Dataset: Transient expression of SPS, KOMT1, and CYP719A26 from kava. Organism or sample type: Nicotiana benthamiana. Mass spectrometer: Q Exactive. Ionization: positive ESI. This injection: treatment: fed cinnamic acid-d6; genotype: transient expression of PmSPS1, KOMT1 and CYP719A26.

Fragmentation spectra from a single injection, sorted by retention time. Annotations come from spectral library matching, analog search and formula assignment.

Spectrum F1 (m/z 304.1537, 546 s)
peak 161.059 I=14 (C10H9O2+), peak 199.075 I=5 (C13H11O2+), peak 231.101 I=29 (C14H15O3+ loss of C3H7NO), peak 259.096 I=100 (C15H15O4+ loss of C2H7N)
Annotation: Composition C17H22NO4+; not identified further. Estimated probability 0.99.

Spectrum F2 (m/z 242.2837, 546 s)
peak 57.070 I=16 (C4H9+), peak 71.085 I=26 (C5H11+), peak 130.159 I=14 (C8H20N+), peak 242.284 I=100 (C16H36N+ precursor)
Annotation: Composition C16H36N+; not identified further. Estimated probability 1.00.

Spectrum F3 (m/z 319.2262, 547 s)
peak 60.056 I=11, peak 69.070 I=12, peak 109.101 I=46 (C8H13+), peak 123.117 I=48 (C9H15+)
peak 133.101 I=17 (C10H13+), peak 147.117 I=30 (C11H15+), peak 151.112 I=31 (C10H15O+), peak 163.112 I=17 (C11H15O+)
peak 173.133 I=14 (C13H17+), peak 193.122 I=30, peak 199.148 I=21 (C15H19+), peak 245.153 I=11 (C16H21O2+ loss of C4H10O)
peak 245.227 I=17 (C18H29+ loss of C2H2O3), peak 255.210 I=100 (C19H27+ loss of CH2O2 + H2O), peak 263.163 I=14 (C16H23O3+ loss of C4H8), peak 273.221 I=91 (C19H29O+ loss of CH2O2)
peak 301.215 I=50 (C20H29O2+ loss of H2O), peak 319.230 I=19 (C20H31O3+ precursor)
Annotation: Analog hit: 7-hydroxy-1,4a-dimethyl-9-oxo-7-propan-2-yl-2,3,4,4b,5,6,10,10a-octahydrophenanthrene-1-carboxylic acid | CC(C)C1(O)C=C2C(=O)CC3C(C)(C(=O)O)CCCC3(C)C2CC1 | [M+H-H2O]+ | delta +2.0157 | +H2. That gives C20H31O3+. The link is tentative.

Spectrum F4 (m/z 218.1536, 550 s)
peak 88.021 I=5, peak 97.065 I=100 (C6H9O+), peak 105.070 I=21 (C8H9+), peak 106.013 I=20
peak 176.972 I=5, peak 218.154 I=11 (C14H20NO+ precursor)
Annotation: Composition C14H20NO+; not identified further. Estimated probability 0.96.

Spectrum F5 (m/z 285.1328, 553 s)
peak 57.034 I=8 (C3H5O+), peak 61.029 I=7 (C2H5O2+), peak 69.034 I=100 (C4H5O+), peak 71.049 I=6 (C4H7O+)
peak 73.028 I=4 (C3H5O2+), peak 81.033 I=4 (C5H5O+), peak 83.049 I=37 (C5H7O+), peak 85.028 I=29 (C4H5O2+)
peak 87.044 I=10 (C4H7O2+), peak 93.070 I=18 (C7H9+), peak 99.044 I=8 (C5H7O2+), peak 103.039 I=15 (C4H7O3+)
peak 105.070 I=4 (C8H9+), peak 111.044 I=37 (C6H7O2+), peak 121.065 I=54 (C8H9O+), peak 129.054 I=38 (C6H9O3+)
peak 147.065 I=12 (C6H11O4+)
Annotation: Ion C14H21O6+, likely [M+H]+ of C14H20O6; structure open. Estimated probability 0.99.
Ranked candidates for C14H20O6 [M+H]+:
Cc1ccc(C2OCC(O)C(C(O)C(O)CO)O2)cc1 0.11
Cc1ccc(C2OC(CO)C(O)C(C(O)CO)O2)cc1 0.09
OCC(O)C1OCc2ccccc2COC1C(O)CO 0.06
none of these 0.74

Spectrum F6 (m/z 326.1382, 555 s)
peak 135.080 I=25 (C9H11O+), peak 145.028 I=10 (C9H5O2+), peak 175.039 I=100 (C10H7O3+)
Annotation: Composition C19H20NO4+; not identified further. Class: Cinnamic acids and derivatives. Estimated probability 1.00.

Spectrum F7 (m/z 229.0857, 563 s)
peak 131.049 I=27 (C9H7O+ loss of C5H6O2), peak 141.070 I=9 (C11H9+ loss of C3H4O3), peak 155.049 I=2 (C11H7O+ loss of C3H6O2), peak 168.057 I=2
peak 169.065 I=7 (C12H9O+ loss of C2H4O2), peak 173.096 I=2 (C12H13O+ loss of C2O2), peak 179.049 I=4 (C13H7O+ loss of CH6O2), peak 183.080 I=7 (C13H11O+ loss of CH2O2)
peak 186.067 I=8 (C12H10O2+•), peak 197.059 I=4 (C13H9O2+ loss of CH4O), peak 201.091 I=42 (C13H13O2+ loss of CO), peak 211.075 I=3 (C14H11O2+ loss of H2O)
peak 229.086 I=100 (C14H13O3+ precursor)
Annotation: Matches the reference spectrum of Desmethoxyyangonin. Formula C14H12O3, ion [M+H]+, structure COc1cc(C=Cc2ccccc2)oc(=O)c1. Class: Phenylpropanoids and polyketides / Kavalactones.

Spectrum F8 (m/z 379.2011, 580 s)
peak 111.044 I=12 (C6H7O2+), peak 120.044 I=28 (C7H6NO+), peak 176.107 I=18 (C11H14NO+), peak 230.081 I=18 (C13H12NO3+)
peak 240.125 I=3, peak 253.133 I=17 (C16H17N2O+), peak 268.156 I=14 (C17H20N2O+•), peak 269.164 I=42 (C17H21N2O+)
peak 350.162 I=5 (C21H22N2O3+•), peak 379.201 I=100 (C23H27N2O3+ precursor)
Annotation: Ion C23H27N2O3+, likely [M+H]+ of C23H26N2O3; structure open. Class: Benzene and substituted derivatives. Estimated probability 0.82.

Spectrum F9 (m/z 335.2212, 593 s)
peak 71.049 I=13 (C4H7O+), peak 81.070 I=10 (C6H9+), peak 89.060 I=49, peak 93.070 I=15 (C7H9+)
peak 95.085 I=12 (C7H11+), peak 105.070 I=6 (C8H9+), peak 107.085 I=5 (C8H11+), peak 109.101 I=21 (C8H13+)
peak 119.085 I=9 (C9H11+), peak 121.101 I=9 (C9H13+), peak 133.101 I=4 (C10H13+), peak 145.101 I=9 (C11H13+)
peak 159.117 I=5 (C12H15+), peak 167.106 I=6 (C10H15O2+), peak 199.148 I=10 (C15H19+), peak 201.164 I=100 (C15H21+)
peak 253.195 I=5 (C19H25+ loss of CH6O4), peak 271.205 I=8 (C19H27O+ loss of CH2O2 + H2O)
Annotation: Ion C20H31O4+, likely [M+H]+ of C20H30O4; structure open. Estimated probability 0.96.
Ranked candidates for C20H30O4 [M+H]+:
CC(C)C1(O)C=C2C(=O)CC3C(C)(C(=O)O)CCCC3(C)C2CC1 0.08
CC1(C(=O)O)CCCC2(C)C3CC4OC(C)(C)C4(O)C=C3CCC12 0.04
none of these 0.88

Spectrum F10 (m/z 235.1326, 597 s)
peak 57.070 I=100 (C4H9+), peak 119.049 I=5 (C8H7O+), peak 151.075 I=8 (C9H11O2+ loss of C5H8O), peak 161.059 I=10 (C10H9O2+ loss of C4H10O)
peak 179.070 I=76 (C10H11O3+ loss of C4H8), peak 189.128 I=5 (C13H17O+ loss of CH2O2), peak 217.121 I=14 (C14H17O2+ loss of H2O), peak 235.133 I=56 (C14H19O3+ precursor)
Annotation: Composition C14H19O3+; not identified further. Estimated probability 1.00.

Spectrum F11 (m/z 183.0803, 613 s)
peak 105.033 I=100 (C7H5O+ benzoyl), peak 113.964 I=23, peak 131.974 I=8, peak 141.959 I=7
peak 159.969 I=5, peak 183.080 I=20 (C13H11O+ precursor)
Annotation: [M+H]+ of C13H10O: Benzophenone, O=C(c1ccccc1)c1ccccc1. Class: Benzene and substituted derivatives. Estimated probability 0.94.
Ranked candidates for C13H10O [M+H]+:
Benzophenone, O=C(c1ccccc1)c1ccccc1 0.94
none of these 0.06

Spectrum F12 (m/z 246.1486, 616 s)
peak 94.065 I=29 (C6H8N+), peak 111.044 I=100 (C6H7O2+), peak 146.060 I=18 (C9H8NO+), peak 158.096 I=7 (C11H12N+ loss of C4H8O2)
peak 186.091 I=18 (C12H12NO+ loss of C3H8O), peak 204.102 I=12 (C12H14NO2+ loss of C3H6), peak 246.149 I=4 (C15H20NO2+ precursor)
Annotation: Ion C15H20NO2+, likely [M+H]+ of C15H19NO2; structure open. Estimated probability 0.82.
